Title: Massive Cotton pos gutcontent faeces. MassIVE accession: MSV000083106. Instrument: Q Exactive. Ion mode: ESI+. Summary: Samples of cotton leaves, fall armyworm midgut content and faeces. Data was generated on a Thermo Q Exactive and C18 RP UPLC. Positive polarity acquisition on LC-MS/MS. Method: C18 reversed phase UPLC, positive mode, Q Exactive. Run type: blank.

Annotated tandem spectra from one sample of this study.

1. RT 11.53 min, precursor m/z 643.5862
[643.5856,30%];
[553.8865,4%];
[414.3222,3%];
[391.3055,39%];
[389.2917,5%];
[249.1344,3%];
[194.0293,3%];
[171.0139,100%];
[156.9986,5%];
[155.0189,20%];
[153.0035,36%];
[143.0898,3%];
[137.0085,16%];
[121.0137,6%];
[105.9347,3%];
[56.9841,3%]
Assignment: Unknown.

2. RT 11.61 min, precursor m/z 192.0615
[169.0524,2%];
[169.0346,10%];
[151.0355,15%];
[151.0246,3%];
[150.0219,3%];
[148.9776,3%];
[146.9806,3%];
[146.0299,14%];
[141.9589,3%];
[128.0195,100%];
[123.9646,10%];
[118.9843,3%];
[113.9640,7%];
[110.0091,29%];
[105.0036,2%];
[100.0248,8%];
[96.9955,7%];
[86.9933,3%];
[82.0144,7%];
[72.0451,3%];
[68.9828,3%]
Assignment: No annotation.

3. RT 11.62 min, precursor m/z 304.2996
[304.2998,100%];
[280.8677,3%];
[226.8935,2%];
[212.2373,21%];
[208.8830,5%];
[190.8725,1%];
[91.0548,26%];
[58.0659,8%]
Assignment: Benzododecinium, CCCCCCCCCCCC[N+](C)(C)Cc1ccccc1 or a close isomer (C21H38N, [M]+). Class: Benzene and substituted derivatives. (p = 0.95).
Peak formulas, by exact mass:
  304.2998: C21H38N+ precursor
  212.2373: C14H30N+ (loss of C7H8)
  91.0548: C7H7+
  58.0659: C3H8N+
Structure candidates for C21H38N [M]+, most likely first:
  95% Benzododecinium, CCCCCCCCCCCC[N+](C)(C)Cc1ccccc1
  5% not listed

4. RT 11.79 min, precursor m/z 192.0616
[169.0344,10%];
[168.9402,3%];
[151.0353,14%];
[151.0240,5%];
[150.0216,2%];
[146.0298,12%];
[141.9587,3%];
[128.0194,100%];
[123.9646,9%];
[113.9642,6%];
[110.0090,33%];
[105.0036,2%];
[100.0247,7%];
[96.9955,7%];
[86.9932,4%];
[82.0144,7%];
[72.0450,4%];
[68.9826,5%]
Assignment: Not annotated.

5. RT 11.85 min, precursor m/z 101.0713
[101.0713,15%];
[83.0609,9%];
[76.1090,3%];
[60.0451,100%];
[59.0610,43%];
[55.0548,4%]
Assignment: The ion is C4H9N2O+. (p = 0.95).
Peak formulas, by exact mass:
  101.0713: C4H9N2O+ precursor
  83.0609: C4H7N2+ (loss of H2O)
  60.0451: C2H6NO+ (loss of C2H3N)
  59.0610: C2H7N2+ (loss of C2H2O)

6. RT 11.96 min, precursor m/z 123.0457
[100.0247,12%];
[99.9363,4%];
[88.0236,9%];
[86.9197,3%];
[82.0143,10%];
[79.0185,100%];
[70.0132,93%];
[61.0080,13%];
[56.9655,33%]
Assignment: Unassigned.

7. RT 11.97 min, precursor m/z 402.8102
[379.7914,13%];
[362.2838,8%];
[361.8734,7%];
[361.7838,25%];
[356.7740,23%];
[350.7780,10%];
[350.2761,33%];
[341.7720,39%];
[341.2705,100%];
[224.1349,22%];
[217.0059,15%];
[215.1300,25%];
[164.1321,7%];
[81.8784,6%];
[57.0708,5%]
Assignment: Unknown.

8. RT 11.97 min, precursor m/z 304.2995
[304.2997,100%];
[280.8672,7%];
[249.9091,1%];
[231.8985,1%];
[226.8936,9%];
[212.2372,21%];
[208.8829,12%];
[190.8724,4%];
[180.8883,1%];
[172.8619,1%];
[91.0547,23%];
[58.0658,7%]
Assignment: Benzododecinium, CCCCCCCCCCCC[N+](C)(C)Cc1ccccc1 or a close isomer (C21H38N, [M]+). Class: Benzene and substituted derivatives. (p = 0.99).
Peak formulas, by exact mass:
  304.2997: C21H38N+ precursor
  212.2372: C14H30N+ (loss of C7H8)
  91.0547: C7H7+
  58.0658: C3H8N+
Structure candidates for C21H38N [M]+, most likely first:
  99% Benzododecinium, CCCCCCCCCCCC[N+](C)(C)Cc1ccccc1
  1% not listed

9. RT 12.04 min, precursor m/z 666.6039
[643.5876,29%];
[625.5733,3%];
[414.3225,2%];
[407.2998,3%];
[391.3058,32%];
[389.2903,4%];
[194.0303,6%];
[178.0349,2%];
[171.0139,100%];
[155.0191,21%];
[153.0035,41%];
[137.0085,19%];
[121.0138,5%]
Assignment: No confident match or formula.

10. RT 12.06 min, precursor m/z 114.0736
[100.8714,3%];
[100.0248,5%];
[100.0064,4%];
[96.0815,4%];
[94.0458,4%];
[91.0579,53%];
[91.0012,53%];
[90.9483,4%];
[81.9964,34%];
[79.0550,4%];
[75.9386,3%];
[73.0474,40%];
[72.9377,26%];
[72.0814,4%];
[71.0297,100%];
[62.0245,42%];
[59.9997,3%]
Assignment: No annotation.

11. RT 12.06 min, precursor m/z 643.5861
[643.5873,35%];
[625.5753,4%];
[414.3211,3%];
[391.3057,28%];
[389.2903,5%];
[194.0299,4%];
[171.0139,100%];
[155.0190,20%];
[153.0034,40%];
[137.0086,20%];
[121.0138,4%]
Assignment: No annotation.

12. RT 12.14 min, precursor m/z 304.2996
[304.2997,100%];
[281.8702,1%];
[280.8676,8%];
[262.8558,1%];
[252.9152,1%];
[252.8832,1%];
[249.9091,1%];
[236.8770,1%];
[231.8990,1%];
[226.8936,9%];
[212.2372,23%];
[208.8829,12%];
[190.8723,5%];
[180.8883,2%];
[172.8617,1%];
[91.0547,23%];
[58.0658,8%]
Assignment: Benzododecinium, CCCCCCCCCCCC[N+](C)(C)Cc1ccccc1 or a close isomer (C21H38N, [M]+). Class: Benzene and substituted derivatives. (p = 0.99).
Peak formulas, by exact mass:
  304.2997: C21H38N+ precursor
  212.2372: C14H30N+ (loss of C7H8)
  91.0547: C7H7+
  58.0658: C3H8N+
Structure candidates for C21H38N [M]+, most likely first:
  99% Benzododecinium, CCCCCCCCCCCC[N+](C)(C)Cc1ccccc1
  1% not listed

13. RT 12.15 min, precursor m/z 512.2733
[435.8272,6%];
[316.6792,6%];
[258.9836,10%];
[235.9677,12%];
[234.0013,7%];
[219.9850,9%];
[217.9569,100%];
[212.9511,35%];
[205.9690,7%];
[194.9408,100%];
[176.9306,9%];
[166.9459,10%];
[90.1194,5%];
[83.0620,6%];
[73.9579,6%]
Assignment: No confident match or formula.

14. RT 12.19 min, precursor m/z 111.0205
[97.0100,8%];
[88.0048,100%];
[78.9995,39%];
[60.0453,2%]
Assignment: No confident match or formula.

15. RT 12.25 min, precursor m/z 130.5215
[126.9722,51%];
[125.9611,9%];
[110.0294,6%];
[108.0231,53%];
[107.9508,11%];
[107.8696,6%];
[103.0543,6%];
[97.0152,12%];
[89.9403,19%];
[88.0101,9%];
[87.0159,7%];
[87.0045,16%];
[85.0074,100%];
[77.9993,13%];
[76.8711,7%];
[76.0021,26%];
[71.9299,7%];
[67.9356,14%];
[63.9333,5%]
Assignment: No confident match or formula.

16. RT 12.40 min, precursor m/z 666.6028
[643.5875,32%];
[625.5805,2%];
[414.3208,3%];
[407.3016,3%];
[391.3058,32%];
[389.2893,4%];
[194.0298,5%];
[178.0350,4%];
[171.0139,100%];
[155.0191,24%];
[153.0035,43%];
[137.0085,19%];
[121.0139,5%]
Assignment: No annotation.

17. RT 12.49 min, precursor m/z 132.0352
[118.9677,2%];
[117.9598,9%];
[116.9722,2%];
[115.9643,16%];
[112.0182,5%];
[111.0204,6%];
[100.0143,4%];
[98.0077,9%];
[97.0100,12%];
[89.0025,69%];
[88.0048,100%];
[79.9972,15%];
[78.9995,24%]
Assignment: Unassigned.

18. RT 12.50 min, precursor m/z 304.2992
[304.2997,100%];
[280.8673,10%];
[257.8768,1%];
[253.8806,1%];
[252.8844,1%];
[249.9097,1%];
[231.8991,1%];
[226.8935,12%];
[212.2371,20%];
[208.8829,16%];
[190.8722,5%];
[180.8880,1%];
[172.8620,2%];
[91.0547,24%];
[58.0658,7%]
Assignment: Benzododecinium, CCCCCCCCCCCC[N+](C)(C)Cc1ccccc1 or a close isomer (C21H38N, [M]+). Class: Benzene and substituted derivatives. (p = 0.99).
Peak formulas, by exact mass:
  304.2997: C21H38N+ precursor
  212.2371: C14H30N+ (loss of C7H8)
  91.0547: C7H7+
  58.0658: C3H8N+
Structure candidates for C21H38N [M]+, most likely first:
  99% Benzododecinium, CCCCCCCCCCCC[N+](C)(C)Cc1ccccc1
  1% not listed
